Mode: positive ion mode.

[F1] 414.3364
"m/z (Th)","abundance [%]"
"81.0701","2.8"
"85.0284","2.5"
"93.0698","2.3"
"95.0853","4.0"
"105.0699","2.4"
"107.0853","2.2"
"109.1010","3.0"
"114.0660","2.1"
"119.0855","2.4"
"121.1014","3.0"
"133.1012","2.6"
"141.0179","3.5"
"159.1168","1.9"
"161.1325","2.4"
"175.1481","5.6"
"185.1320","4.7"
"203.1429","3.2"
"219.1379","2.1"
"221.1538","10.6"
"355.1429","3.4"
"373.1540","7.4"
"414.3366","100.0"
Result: Composition C27H44NO2+; not identified further. Observed at 255 s.
Peaks:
- 414.3366 C27H44NO2+ (precursor)
- 221.1538 C14H21O2+
- 219.1379 C14H19O2+
- 203.1429 C14H19O+
- 185.1320 C14H17+
- 175.1481 C13H19+
- 161.1325 C12H17+
- 159.1168 C12H15+
- 133.1012 C10H13+
- 121.1014 C9H13+
- 119.0855 C9H11+
- 109.1010 C8H13+
- 107.0853 C8H11+
- 105.0699 C8H9+
- 95.0853 C7H11+
- 93.0698 C7H9+
- 85.0284 C4H5O2+
- 81.0701 C6H9+

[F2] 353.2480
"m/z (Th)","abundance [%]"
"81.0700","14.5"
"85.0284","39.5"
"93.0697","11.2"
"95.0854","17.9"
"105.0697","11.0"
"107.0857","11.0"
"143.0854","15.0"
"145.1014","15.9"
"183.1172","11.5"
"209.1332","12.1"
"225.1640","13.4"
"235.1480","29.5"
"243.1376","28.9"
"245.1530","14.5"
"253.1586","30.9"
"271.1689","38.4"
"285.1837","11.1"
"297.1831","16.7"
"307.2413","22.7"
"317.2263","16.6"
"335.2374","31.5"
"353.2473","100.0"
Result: Composition C24H33O2+; not identified further. Likely class: Steroids and steroid derivatives. Observed at 277 s.
Peaks:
- 353.2473 C24H33O2+ (precursor)
- 335.2374 C24H31O+ (loss of H2O)
- 317.2263 C24H29+ (loss of 2 H2O)
- 307.2413 C23H31+ (loss of CH2O2)
- 285.1837 C19H25O2+ (loss of C5H8)
- 271.1689 C18H23O2+ (loss of C6H10)
- 253.1586 C18H21O+
- 245.1530 C16H21O2+
- 243.1376 C16H19O2+
- 235.1480 C18H19+
- 225.1640 C17H21+
- 209.1332 C16H17+
- 183.1172 C14H15+
- 145.1014 C11H13+
- 143.0854 C11H11+
- 107.0857 C8H11+
- 105.0697 C8H9+
- 95.0854 C7H11+
- 93.0697 C7H9+
- 85.0284 C4H5O2+
- 81.0700 C6H9+

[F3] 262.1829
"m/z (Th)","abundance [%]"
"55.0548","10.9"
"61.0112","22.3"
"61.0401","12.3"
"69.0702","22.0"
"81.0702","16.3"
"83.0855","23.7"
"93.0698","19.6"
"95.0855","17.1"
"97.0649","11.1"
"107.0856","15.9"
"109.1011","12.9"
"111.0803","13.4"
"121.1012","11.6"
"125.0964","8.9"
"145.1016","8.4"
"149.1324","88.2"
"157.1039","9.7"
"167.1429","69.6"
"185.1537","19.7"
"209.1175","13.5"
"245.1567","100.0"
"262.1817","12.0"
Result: Level 4: C13H28NO2S+. Observed at 268 s.
Peaks:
- 262.1817 C13H28NO2S+ (precursor)
- 245.1567 C13H25O2S+ (loss of NH3)
- 185.1537 C11H21O2+ (loss of C2H7NS)
- 167.1429 C11H19O+ (loss of C2H9NOS)
- 157.1039 C9H17S+
- 149.1324 C11H17+
- 125.0964 C8H13O+
- 121.1012 C9H13+
- 111.0803 C7H11O+
- 109.1011 C8H13+
- 107.0856 C8H11+
- 97.0649 C6H9O+
- 95.0855 C7H11+
- 93.0698 C7H9+
- 83.0855 C6H11+
- 81.0702 C6H9+
- 69.0702 C5H9+
- 61.0112 C2H5S+
- 55.0548 C4H7+

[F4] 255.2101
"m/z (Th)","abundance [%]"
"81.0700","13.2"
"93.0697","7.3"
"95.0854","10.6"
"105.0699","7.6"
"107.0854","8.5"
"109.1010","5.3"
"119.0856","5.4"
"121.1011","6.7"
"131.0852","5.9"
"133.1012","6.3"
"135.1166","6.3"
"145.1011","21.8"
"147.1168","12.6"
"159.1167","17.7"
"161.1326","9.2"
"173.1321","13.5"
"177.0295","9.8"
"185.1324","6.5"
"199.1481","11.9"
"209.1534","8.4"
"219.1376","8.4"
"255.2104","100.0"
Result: Composition C19H27+; not identified further. Likely class: Steroids and steroid derivatives. Observed at 272 s.
Peaks:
- 255.2104 C19H27+ (precursor)
- 199.1481 C15H19+ (loss of C4H8)
- 185.1324 C14H17+ (loss of C5H10)
- 173.1321 C13H17+ (loss of C6H10)
- 161.1326 C12H17+ (loss of C7H10)
- 159.1167 C12H15+ (loss of C7H12)
- 147.1168 C11H15+
- 145.1011 C11H13+
- 135.1166 C10H15+
- 133.1012 C10H13+
- 131.0852 C10H11+
- 121.1011 C9H13+
- 119.0856 C9H11+
- 109.1010 C8H13+
- 107.0854 C8H11+
- 105.0699 C8H9+
- 95.0854 C7H11+
- 93.0697 C7H9+
- 81.0700 C6H9+

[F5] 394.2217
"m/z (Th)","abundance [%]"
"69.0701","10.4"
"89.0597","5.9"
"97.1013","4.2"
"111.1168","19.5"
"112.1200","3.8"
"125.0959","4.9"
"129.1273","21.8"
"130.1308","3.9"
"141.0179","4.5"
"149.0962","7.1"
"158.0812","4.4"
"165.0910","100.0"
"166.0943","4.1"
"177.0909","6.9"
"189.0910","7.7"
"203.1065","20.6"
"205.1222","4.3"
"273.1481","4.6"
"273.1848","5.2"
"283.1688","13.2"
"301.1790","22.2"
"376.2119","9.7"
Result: Composition C21H32NO6+; not identified further. Observed at 260 s.
Peaks:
- 376.2119 C21H30NO5+ (loss of H2O)
- 301.1790 C19H25O3+ (loss of C2H7NO3)
- 283.1688 C19H23O2+
- 273.1848 C18H25O2+
- 273.1481 C17H21O3+
- 205.1222 C13H17O2+
- 203.1065 C13H15O2+
- 189.0910 C12H13O2+
- 177.0909 C11H13O2+
- 165.0910 C10H13O2+
- 158.0812 C7H12NO3+
- 149.0962 C10H13O+
- 141.0179 C6H5O4+
- 129.1273 C8H17O+
- 125.0959 C8H13O+
- 111.1168 C8H15+
- 97.1013 C7H13+
- 69.0701 C5H9+

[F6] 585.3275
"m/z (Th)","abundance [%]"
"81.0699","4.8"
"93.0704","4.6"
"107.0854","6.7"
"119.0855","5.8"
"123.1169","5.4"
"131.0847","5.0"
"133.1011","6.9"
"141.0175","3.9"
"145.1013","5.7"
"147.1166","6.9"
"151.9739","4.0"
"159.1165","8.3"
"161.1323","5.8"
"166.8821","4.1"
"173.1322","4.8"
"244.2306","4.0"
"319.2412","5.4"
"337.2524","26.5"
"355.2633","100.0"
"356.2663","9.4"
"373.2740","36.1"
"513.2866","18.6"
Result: Composition C30H49O11+; not identified further. Likely class: Steroids and steroid derivatives. Observed at 262 s.
Peaks:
- 513.2866 C30H41O7+ (loss of H8O4)
- 373.2740 C24H37O3+
- 355.2633 C24H35O2+
- 319.2412 C24H31+
- 173.1322 C13H17+
- 161.1323 C12H17+
- 159.1165 C12H15+
- 147.1166 C11H15+
- 145.1013 C11H13+
- 133.1011 C10H13+
- 131.0847 C10H11+
- 123.1169 C9H15+
- 119.0855 C9H11+
- 107.0854 C8H11+
- 93.0704 C7H9+
- 81.0699 C6H9+
Structure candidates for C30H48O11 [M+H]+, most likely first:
- hyocholate 6-O-(beta-glucuronate), CC(CCC(=O)O)C1CCC2C3C(O)C(OC4OC(C(=O)O)C(O)C(O)C4O)C4CC(O)CCC4(C)C3CCC12C, p=8%
- CC(CCC(=O)O)C1CCC2C3C(OC4OC(C(=O)O)C(O)C(O)C4O)C(O)C4CC(O)CCC4(C)C3CCC12C, p=6%
- none of these, p=86%

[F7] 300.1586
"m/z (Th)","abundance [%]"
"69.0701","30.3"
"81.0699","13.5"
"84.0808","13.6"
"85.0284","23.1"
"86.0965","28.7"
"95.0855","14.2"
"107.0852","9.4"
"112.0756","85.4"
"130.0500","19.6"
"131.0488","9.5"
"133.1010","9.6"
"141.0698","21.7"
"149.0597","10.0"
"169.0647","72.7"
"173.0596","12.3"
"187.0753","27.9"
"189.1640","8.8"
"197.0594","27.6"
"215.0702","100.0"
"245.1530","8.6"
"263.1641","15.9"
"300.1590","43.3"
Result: Ion C18H22NO3+, likely [M+H]+ of C18H21NO3; structure open. Observed at 258 s.
Peaks:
- 300.1590 C18H22NO3+ (precursor)
- 245.1530 C16H21O2+ (loss of C2HNO)
- 215.0702 C13H11O3+ (loss of C5H11N)
- 197.0594 C13H9O2+
- 187.0753 C12H11O2+
- 173.0596 C11H9O2+
- 169.0647 C12H9O+
- 149.0597 C9H9O2+
- 141.0698 C11H9+
- 133.1010 C10H13+
- 131.0488 C9H7O+
- 130.0500 C5H8NO3+
- 112.0756 C6H10NO+
- 107.0852 C8H11+
- 95.0855 C7H11+
- 86.0965 C5H12N+
- 85.0284 C4H5O2+
- 84.0808 C5H10N+
- 81.0699 C6H9+
- 69.0701 C5H9+
Structure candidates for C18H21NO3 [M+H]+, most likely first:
- O=C(C=CC=CC=Cc1ccc(O)c(O)c1)N1CCCCC1, p=45%
- O=C(CC=CC=Cc1ccc2c(c1)OCO2)N1CCCCC1, p=9%
- none of these, p=46%

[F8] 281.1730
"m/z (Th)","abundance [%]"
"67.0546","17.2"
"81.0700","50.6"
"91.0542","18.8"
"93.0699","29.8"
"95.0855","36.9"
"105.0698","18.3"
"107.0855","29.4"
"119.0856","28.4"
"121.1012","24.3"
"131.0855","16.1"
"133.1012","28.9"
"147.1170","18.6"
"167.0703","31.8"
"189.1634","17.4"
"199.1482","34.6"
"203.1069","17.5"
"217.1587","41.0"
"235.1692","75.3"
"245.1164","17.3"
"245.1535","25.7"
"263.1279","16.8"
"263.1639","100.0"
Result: Composition C16H25O4+; not identified further. Observed at 256 s.
Peaks:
- 263.1639 C16H23O3+ (loss of H2O)
- 245.1535 C16H21O2+ (loss of 2 H2O)
- 235.1692 C15H23O2+ (loss of CH2O2)
- 217.1587 C15H21O+ (loss of CH2O2 + H2O)
- 203.1069 C13H15O2+ (loss of C3H10O2)
- 199.1482 C15H19+ (loss of CH6O4)
- 189.1634 C14H21+ (loss of C2H4O4)
- 167.0703 C9H11O3+
- 147.1170 C11H15+
- 133.1012 C10H13+
- 131.0855 C10H11+
- 121.1012 C9H13+
- 119.0856 C9H11+
- 107.0855 C8H11+
- 105.0698 C8H9+
- 95.0855 C7H11+
- 93.0699 C7H9+
- 91.0542 C7H7+
- 81.0700 C6H9+
- 67.0546 C5H7+

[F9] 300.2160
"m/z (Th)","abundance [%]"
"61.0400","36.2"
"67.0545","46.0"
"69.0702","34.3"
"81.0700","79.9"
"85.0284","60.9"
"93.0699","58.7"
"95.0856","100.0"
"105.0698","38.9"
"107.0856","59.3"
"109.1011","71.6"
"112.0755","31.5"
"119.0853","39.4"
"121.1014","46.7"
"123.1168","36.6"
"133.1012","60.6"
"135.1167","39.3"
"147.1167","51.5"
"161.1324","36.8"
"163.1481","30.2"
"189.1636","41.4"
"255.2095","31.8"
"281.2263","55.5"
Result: Composition C16H30NO4+; not identified further. Observed at 283 s.
Peaks:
- 189.1636 C14H21+
- 163.1481 C12H19+
- 161.1324 C12H17+
- 147.1167 C11H15+
- 135.1167 C10H15+
- 133.1012 C10H13+
- 123.1168 C9H15+
- 121.1014 C9H13+
- 119.0853 C9H11+
- 109.1011 C8H13+
- 107.0856 C8H11+
- 105.0698 C8H9+
- 95.0856 C7H11+
- 93.0699 C7H9+
- 85.0284 C4H5O2+
- 81.0700 C6H9+
- 69.0702 C5H9+
- 67.0545 C5H7+

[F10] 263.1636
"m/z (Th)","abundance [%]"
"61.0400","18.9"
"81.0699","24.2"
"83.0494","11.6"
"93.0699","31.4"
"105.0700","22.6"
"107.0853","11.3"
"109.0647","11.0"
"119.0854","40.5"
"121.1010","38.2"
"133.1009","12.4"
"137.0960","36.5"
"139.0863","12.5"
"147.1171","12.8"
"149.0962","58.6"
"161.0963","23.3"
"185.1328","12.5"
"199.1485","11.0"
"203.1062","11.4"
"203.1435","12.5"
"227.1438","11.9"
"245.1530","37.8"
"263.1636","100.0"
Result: Composition C16H23O3+; not identified further. Observed at 281 s.
Peaks:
- 263.1636 C16H23O3+ (precursor)
- 245.1530 C16H21O2+ (loss of H2O)
- 227.1438 C16H19O+ (loss of 2 H2O)
- 203.1435 C14H19O+ (loss of C2H4O2)
- 203.1062 C13H15O2+ (loss of C3H8O)
- 199.1485 C15H19+ (loss of CH2O2 + H2O)
- 185.1328 C14H17+ (loss of C2H6O3)
- 161.0963 C11H13O+
- 149.0962 C10H13O+
- 147.1171 C11H15+
- 137.0960 C9H13O+
- 133.1009 C10H13+
- 121.1010 C9H13+
- 119.0854 C9H11+
- 109.0647 C7H9O+
- 107.0853 C8H11+
- 105.0700 C8H9+
- 93.0699 C7H9+
- 83.0494 C5H7O+
- 81.0699 C6H9+

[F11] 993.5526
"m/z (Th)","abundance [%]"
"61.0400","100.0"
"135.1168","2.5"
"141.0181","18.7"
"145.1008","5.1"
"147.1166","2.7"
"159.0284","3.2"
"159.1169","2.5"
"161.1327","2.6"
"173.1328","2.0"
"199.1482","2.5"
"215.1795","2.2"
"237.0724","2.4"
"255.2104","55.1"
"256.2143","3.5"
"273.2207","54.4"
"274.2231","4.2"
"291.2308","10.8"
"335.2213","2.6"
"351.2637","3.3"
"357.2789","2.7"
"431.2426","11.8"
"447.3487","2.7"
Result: No annotation. Observed at 276 s.

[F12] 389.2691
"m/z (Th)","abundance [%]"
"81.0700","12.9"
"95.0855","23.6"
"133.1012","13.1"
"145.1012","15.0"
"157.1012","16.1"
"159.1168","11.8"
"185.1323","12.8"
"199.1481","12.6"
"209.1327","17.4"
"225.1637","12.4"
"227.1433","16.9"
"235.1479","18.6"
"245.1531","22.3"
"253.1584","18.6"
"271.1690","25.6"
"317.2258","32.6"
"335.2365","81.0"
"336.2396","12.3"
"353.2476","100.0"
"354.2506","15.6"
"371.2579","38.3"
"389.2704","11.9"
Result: Composition C24H37O4+; not identified further. Likely class: Steroids and steroid derivatives. Observed at 276 s.
Peaks:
- 389.2704 C24H37O4+ (precursor)
- 371.2579 C24H35O3+ (loss of H2O)
- 353.2476 C24H33O2+ (loss of 2 H2O)
- 335.2365 C24H31O+ (loss of 3 H2O)
- 317.2258 C24H29+ (loss of H8O4)
- 271.1690 C18H23O2+
- 245.1531 C16H21O2+
- 227.1433 C16H19O+
- 225.1637 C17H21+
- 209.1327 C16H17+
- 199.1481 C15H19+
- 185.1323 C14H17+
- 159.1168 C12H15+
- 157.1012 C12H13+
- 145.1012 C11H13+
- 133.1012 C10H13+
- 95.0855 C7H11+
- 81.0700 C6H9+

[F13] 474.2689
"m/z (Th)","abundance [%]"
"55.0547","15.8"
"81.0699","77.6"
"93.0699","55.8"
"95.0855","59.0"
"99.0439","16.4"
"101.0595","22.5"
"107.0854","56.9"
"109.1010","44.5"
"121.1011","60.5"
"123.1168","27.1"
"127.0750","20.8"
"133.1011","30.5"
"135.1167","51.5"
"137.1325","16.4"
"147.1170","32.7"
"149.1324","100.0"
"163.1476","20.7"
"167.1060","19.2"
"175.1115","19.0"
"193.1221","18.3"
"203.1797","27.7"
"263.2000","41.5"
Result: Ion C23H40NO9+, likely [M+NH4]+ of C23H36O9; structure open. Observed at 278 s.
Peaks:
- 263.2000 C17H27O2+
- 203.1797 C15H23+
- 193.1221 C12H17O2+
- 175.1115 C12H15O+
- 167.1060 C10H15O2+
- 163.1476 C12H19+
- 149.1324 C11H17+
- 147.1170 C11H15+
- 137.1325 C10H17+
- 135.1167 C10H15+
- 133.1011 C10H13+
- 127.0750 C7H11O2+
- 123.1168 C9H15+
- 121.1011 C9H13+
- 109.1010 C8H13+
- 107.0854 C8H11+
- 101.0595 C5H9O2+
- 99.0439 C5H7O2+
- 95.0855 C7H11+
- 93.0699 C7H9+
- 81.0699 C6H9+
- 55.0547 C4H7+

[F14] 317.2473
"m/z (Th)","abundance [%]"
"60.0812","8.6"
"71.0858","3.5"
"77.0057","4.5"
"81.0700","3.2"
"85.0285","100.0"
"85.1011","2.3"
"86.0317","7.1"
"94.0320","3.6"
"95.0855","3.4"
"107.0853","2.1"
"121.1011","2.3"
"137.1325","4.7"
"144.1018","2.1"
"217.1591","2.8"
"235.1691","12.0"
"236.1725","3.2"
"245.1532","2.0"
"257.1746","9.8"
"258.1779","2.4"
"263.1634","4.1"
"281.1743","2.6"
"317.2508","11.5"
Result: Composition C21H33O2+; not identified further. This ion alone may not settle the call. Observed at 261 s.
Peaks:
- 317.2508 C21H33O2+ (precursor)
- 235.1691 C15H23O2+ (loss of C6H10)
- 137.1325 C10H17+
- 85.0285 C4H5O2+

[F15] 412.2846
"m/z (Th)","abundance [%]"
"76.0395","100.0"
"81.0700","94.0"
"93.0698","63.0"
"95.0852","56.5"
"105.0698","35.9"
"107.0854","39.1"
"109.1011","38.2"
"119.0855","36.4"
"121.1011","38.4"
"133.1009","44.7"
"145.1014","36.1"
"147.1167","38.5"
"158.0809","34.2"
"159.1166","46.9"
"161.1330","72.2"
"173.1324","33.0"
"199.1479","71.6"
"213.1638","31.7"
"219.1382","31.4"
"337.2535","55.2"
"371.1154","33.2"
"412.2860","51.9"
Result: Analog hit: Glycoursodeoxycholic acid | CC(CCC(=O)NCC(=O)O)C1CCC2C3C(O)CC4CC(O)CCC4(C)C3CCC12C | [M+H-2H2O]+ | delta -2.0157 | -H2. That gives C26H38NO3+. The scaffold is a hypothesis. Observed at 257 s.
Peaks:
- 412.2860 C26H38NO3+ (precursor)
- 337.2535 C24H33O+ (loss of C2H5NO2)
- 213.1638 C16H21+
- 199.1479 C15H19+
- 173.1324 C13H17+
- 161.1330 C12H17+
- 159.1166 C12H15+
- 158.0809 C7H12NO3+
- 147.1167 C11H15+
- 145.1014 C11H13+
- 133.1009 C10H13+
- 121.1011 C9H13+
- 119.0855 C9H11+
- 109.1011 C8H13+
- 107.0854 C8H11+
- 105.0698 C8H9+
- 95.0852 C7H11+
- 93.0698 C7H9+
- 81.0700 C6H9+
- 76.0395 C2H6NO2+

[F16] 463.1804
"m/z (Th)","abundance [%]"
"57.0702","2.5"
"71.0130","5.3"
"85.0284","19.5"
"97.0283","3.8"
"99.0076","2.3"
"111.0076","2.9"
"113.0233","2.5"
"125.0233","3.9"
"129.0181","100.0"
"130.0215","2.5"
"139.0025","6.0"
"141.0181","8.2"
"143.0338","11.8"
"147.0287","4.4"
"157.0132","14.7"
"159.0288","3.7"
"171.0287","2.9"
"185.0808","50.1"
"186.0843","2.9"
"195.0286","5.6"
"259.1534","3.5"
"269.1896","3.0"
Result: Ion formula probably C20H31O12+. Observed at 254 s.
Peaks:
- 195.0286 C9H7O5+
- 185.0808 C9H13O4+
- 157.0132 C6H5O5+
- 147.0287 C5H7O5+
- 143.0338 C6H7O4+
- 141.0181 C6H5O4+
- 129.0181 C5H5O4+
- 85.0284 C4H5O2+
- 71.0130 C3H3O2+

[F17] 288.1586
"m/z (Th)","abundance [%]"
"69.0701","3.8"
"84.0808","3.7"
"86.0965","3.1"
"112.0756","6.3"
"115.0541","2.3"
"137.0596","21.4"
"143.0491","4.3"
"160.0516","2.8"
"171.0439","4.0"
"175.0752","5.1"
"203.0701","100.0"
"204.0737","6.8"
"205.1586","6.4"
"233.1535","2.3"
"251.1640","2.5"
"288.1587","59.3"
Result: Composition C17H22NO3+; not identified further. Likely class: Phenols. Observed at 275 s.
Peaks:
- 288.1587 C17H22NO3+ (precursor)
- 205.1586 C14H21O+ (loss of C3HNO2)
- 203.0701 C12H11O3+ (loss of C5H11N)
- 175.0752 C11H11O2+
- 171.0439 C11H7O2+
- 143.0491 C10H7O+
- 137.0596 C8H9O2+
- 112.0756 C6H10NO+

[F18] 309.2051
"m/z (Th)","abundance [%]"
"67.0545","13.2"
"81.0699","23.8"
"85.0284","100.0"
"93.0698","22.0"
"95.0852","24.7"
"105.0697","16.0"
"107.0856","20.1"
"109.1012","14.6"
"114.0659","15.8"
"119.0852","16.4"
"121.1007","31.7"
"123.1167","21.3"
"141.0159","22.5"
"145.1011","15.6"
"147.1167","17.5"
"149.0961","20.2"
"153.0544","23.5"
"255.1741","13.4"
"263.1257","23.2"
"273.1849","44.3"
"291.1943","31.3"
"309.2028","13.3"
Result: Composition C18H29O4+; not identified further. Observed at 282 s.
Peaks:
- 309.2028 C18H29O4+ (precursor)
- 291.1943 C18H27O3+ (loss of H2O)
- 273.1849 C18H25O2+ (loss of 2 H2O)
- 255.1741 C18H23O+ (loss of 3 H2O)
- 153.0544 C8H9O3+
- 149.0961 C10H13O+
- 147.1167 C11H15+
- 145.1011 C11H13+
- 123.1167 C9H15+
- 121.1007 C9H13+
- 119.0852 C9H11+
- 109.1012 C8H13+
- 107.0856 C8H11+
- 105.0697 C8H9+
- 95.0852 C7H11+
- 93.0698 C7H9+
- 85.0284 C4H5O2+
- 81.0699 C6H9+
- 67.0545 C5H7+

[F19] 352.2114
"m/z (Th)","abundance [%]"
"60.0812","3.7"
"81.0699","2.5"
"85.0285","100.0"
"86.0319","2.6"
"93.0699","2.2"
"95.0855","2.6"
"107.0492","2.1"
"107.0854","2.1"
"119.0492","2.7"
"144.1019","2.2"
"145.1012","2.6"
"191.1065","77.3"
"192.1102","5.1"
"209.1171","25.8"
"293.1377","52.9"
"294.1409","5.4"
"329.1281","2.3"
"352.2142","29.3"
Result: Composition C19H30NO5+; not identified further. Observed at 265 s.
Peaks:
- 352.2142 C19H30NO5+ (precursor)
- 293.1377 C16H21O5+ (loss of C3H9N)
- 209.1171 C12H17O3+
- 191.1065 C12H15O2+
- 85.0285 C4H5O2+

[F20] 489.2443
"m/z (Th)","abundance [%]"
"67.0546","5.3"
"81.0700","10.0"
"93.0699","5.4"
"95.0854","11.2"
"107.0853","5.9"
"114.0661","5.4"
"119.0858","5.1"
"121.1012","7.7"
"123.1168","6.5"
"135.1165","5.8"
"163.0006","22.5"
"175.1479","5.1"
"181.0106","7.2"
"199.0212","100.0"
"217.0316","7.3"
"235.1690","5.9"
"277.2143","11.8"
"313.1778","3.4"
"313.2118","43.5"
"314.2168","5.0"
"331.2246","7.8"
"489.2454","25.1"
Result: Androsterone glucuronide, CC12CCC3C(CCC4CC(OC5OC(C(=O)O)C(O)C(O)C5O)CCC43C)C1CCC2=O or a close isomer (C25H38O8, [M+Na]+). Likely class: Steroids and steroid derivatives. Observed at 273 s.
Peaks:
- 489.2454 C25H38NaO8+ (precursor)
- 331.2246 C19H32NaO3+
- 277.2143 C16H30NaO2+
- 235.1690 C15H23O2+
- 217.0316 C6H10NaO7+
- 199.0212 C6H8NaO6+
- 181.0106 C6H6NaO5+
- 175.1479 C13H19+
- 163.0006 C6H4NaO4+
- 135.1165 C10H15+
- 123.1168 C9H15+
- 121.1012 C9H13+
- 119.0858 C9H11+
- 107.0853 C8H11+
- 95.0854 C7H11+
- 93.0699 C7H9+
- 81.0700 C6H9+
- 67.0546 C5H7+
Structure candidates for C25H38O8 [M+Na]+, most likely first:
- Androsterone glucuronide, CC12CCC3C(CCC4CC(OC5OC(C(=O)O)C(O)C(O)C5O)CCC43C)C1CCC2=O, p=48%
- 5alpha-dihydrotestosterone 17-O-(beta-glucuronate), CC12CCC(=O)CC1CCC1C2CCC2(C)C(OC3OC(C(=O)O)C(O)C(O)C3O)CCC12, p=5%
- none of these, p=47%

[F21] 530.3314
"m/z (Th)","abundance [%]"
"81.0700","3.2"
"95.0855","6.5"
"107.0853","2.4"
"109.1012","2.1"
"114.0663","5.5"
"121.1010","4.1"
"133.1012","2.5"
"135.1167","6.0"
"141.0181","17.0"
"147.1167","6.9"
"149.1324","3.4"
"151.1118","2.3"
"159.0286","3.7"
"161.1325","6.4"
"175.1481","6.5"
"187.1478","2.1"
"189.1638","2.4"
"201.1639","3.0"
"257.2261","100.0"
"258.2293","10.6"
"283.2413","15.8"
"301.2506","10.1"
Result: Ion C27H48NO9+, likely [M+NH4]+ of C27H44O9; structure open. Likely class: Steroids and steroid derivatives. Observed at 270 s.
Peaks:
- 283.2413 C21H31+
- 257.2261 C19H29+
- 175.1481 C13H19+
- 161.1325 C12H17+
- 147.1167 C11H15+
- 141.0181 C6H5O4+
- 135.1167 C10H15+
- 121.1010 C9H13+
- 95.0855 C7H11+
Structure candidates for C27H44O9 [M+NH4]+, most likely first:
- Pregnanetriol 3a-O-b-glucuronide, CC(O)C1(O)CCC2C3CCC4CC(OC5OC(C(=O)O)C(O)C(O)C5O)CCC4(C)C3CCC21C, p=36%
- CC(O)C1CCC2C3CC(OC4OC(C(=O)O)C(O)C(O)C4O)C4CC(O)CCC4(C)C3CCC12C, p=7%
- CC(O)C1CCC2C3CC(O)C4CC(OC5OC(C(=O)O)C(O)C(O)C5O)CCC4(C)C3CCC12C, p=6%
- CC12CCC(O)CC1CCC1C2CCC2(C)C(C(CO)OC3OC(C(=O)O)C(O)C(O)C3O)CCC12, p=4%
- none of these, p=47%

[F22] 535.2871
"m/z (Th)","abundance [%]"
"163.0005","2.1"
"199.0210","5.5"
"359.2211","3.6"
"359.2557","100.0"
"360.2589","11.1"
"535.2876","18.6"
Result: Ion C27H44NaO9+, likely [M+Na]+ of C27H44O9; structure open. Likely class: Steroids and steroid derivatives. Observed at 270 s.
Peaks:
- 535.2876 C27H44NaO9+ (precursor)
- 359.2557 C21H36NaO3+
- 199.0210 C6H8NaO6+
Structure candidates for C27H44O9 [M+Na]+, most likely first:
- Pregnanetriol 3a-O-b-glucuronide, CC(O)C1(O)CCC2C3CCC4CC(OC5OC(C(=O)O)C(O)C(O)C5O)CCC4(C)C3CCC21C, p=9%
- CC(O)C1CCC2C3CC(O)C4CC(OC5OC(C(=O)O)C(O)C(O)C5O)CCC4(C)C3CCC12C, p=4%
- none of these, p=87%

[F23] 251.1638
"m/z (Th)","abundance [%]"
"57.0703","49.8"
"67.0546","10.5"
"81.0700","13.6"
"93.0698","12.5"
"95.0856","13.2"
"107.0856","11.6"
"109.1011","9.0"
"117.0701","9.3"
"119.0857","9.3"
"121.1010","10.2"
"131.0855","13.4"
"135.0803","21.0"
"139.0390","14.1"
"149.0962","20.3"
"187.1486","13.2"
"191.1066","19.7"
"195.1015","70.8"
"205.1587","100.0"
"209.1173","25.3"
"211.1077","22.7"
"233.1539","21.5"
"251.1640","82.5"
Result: Ion C15H23O3+, likely [M+H]+ of C15H22O3; structure open. Observed at 275 s.
Peaks:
- 251.1640 C15H23O3+ (precursor)
- 233.1539 C15H21O2+ (loss of H2O)
- 209.1173 C12H17O3+ (loss of C3H6)
- 205.1587 C14H21O+ (loss of CH2O2)
- 195.1015 C11H15O3+ (loss of C4H8)
- 191.1066 C12H15O2+ (loss of C3H8O)
- 187.1486 C14H19+ (loss of CH2O2 + H2O)
- 149.0962 C10H13O+
- 139.0390 C7H7O3+
- 135.0803 C9H11O+
- 131.0855 C10H11+
- 121.1010 C9H13+
- 119.0857 C9H11+
- 117.0701 C9H9+
- 109.1011 C8H13+
- 107.0856 C8H11+
- 95.0856 C7H11+
- 93.0698 C7H9+
- 81.0700 C6H9+
- 67.0546 C5H7+
- 57.0703 C4H9+

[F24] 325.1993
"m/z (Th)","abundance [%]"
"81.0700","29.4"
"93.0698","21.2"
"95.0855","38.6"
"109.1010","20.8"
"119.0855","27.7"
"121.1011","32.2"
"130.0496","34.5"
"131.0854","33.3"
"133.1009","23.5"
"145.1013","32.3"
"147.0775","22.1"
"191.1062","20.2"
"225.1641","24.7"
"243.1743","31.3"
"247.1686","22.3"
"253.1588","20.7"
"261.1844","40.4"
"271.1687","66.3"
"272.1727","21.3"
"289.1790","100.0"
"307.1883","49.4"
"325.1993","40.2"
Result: Composition C18H29O5+; not identified further. Observed at 278 s.
Peaks:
- 325.1993 C18H29O5+ (precursor)
- 289.1790 C18H25O3+ (loss of 2 H2O)
- 271.1687 C18H23O2+ (loss of 3 H2O)
- 261.1844 C17H25O2+ (loss of CH2O2 + H2O)
- 253.1588 C18H21O+ (loss of H8O4)
- 247.1686 C16H23O2+ (loss of C2H6O3)
- 243.1743 C17H23O+ (loss of CH6O4)
- 225.1641 C17H21+
- 191.1062 C12H15O2+
- 145.1013 C11H13+
- 133.1009 C10H13+
- 131.0854 C10H11+
- 121.1011 C9H13+
- 119.0855 C9H11+
- 109.1010 C8H13+
- 95.0855 C7H11+
- 93.0698 C7H9+
- 81.0700 C6H9+

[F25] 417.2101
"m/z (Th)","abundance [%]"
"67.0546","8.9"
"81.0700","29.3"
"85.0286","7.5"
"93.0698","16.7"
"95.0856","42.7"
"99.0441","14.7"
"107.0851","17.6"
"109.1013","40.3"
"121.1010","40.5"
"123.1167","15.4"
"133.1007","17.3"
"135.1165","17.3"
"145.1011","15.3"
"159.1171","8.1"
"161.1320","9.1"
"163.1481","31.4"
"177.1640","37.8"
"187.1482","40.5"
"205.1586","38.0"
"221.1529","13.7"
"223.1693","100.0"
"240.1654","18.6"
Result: Composition C20H33O9+; not identified further. Observed at 263 s.
Peaks:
- 223.1693 C14H23O2+
- 221.1529 C14H21O2+
- 205.1586 C14H21O+
- 187.1482 C14H19+
- 177.1640 C13H21+
- 163.1481 C12H19+
- 161.1320 C12H17+
- 159.1171 C12H15+
- 145.1011 C11H13+
- 135.1165 C10H15+
- 133.1007 C10H13+
- 123.1167 C9H15+
- 121.1010 C9H13+
- 109.1013 C8H13+
- 107.0851 C8H11+
- 99.0441 C5H7O2+
- 95.0856 C7H11+
- 93.0698 C7H9+
- 85.0286 C4H5O2+
- 81.0700 C6H9+
- 67.0546 C5H7+

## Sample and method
Sample origin: Homo sapiens
MS platform: Q Exactive
Material: urine
Method: C18 RP-UHPLC, positive mode, Q Exactive
Clinical group: no diabetes, overweight
Data set: IIN - Seed Urine Data
Keywords: Urine, Diabetes, Human
Repository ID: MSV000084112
